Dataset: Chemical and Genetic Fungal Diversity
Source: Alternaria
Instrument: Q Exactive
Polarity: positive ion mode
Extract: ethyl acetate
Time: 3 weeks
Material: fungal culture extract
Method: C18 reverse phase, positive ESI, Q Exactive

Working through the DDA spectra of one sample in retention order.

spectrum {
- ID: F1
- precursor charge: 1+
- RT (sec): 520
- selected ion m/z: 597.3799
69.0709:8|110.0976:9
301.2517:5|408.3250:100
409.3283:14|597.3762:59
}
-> Not annotated.

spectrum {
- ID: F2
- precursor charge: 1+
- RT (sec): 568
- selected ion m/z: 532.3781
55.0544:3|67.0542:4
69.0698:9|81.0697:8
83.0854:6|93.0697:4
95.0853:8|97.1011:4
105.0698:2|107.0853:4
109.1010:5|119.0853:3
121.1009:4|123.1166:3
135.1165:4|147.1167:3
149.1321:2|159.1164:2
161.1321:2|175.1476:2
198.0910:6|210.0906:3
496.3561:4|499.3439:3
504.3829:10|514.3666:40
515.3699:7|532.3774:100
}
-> Main product ions: 514.3666 C35H48NO2+, 504.3829 C34H50NO2+, 198.0910 C13H12NO+, 95.0853 C7H11+, 81.0697 C6H9+, 69.0698 C5H9+. Ion formula probably C35H50NO3+. (p = 0.77)

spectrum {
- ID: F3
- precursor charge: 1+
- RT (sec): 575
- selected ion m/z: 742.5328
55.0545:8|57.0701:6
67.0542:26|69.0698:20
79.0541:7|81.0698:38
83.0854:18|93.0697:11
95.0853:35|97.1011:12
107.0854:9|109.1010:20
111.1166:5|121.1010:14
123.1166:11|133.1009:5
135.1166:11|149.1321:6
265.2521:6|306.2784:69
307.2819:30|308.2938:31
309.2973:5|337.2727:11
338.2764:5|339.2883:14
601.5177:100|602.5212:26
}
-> Peaks explained: 601.5177 C39H69O4+, 306.2784 C20H36NO+, 95.0853 C7H11+, 81.0698 C6H9+. Likely formula C41H76NO8P ([M+H]+, ion C41H77NO8P+). Likely class: Glycerophospholipids. (p = 0.99)

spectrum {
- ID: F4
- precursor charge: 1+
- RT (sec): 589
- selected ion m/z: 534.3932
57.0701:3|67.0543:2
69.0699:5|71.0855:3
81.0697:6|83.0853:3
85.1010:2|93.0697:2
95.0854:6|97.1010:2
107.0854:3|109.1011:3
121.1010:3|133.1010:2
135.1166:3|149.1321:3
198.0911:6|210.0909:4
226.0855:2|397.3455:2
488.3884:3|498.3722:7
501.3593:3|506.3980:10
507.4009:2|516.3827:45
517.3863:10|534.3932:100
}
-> Assigned ions: 516.3827 C35H50NO2+, 506.3980 C34H52NO2+, 498.3722 C35H48NO+. Composition C35H52NO3+; not identified further. (p = 0.93)

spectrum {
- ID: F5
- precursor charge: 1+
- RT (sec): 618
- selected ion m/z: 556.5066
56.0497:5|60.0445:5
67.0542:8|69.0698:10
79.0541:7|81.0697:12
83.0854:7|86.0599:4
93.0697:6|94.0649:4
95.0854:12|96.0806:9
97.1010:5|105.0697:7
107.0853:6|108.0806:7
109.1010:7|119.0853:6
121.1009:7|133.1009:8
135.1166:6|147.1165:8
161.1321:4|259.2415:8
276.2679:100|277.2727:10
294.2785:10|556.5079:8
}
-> Ion formula probably C37H66NO2+. This ion alone may not settle the call. (p = 0.76)

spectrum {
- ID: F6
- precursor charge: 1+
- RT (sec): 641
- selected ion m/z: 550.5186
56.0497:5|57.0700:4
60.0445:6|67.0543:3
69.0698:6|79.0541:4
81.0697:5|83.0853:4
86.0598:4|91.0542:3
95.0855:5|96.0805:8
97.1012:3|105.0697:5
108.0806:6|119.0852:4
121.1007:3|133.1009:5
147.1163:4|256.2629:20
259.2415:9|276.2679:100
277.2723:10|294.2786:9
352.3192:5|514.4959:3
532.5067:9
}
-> Fragment formulas: 532.5067 C35H66NO2+, 294.2786 C19H36NO+, 276.2679 C19H34N+, 256.2629 C16H34NO+. Lipid Cer 35:2;O2 (C35H67NO3, [M+H]+); chains and positions are not fixed. (p = 0.93)
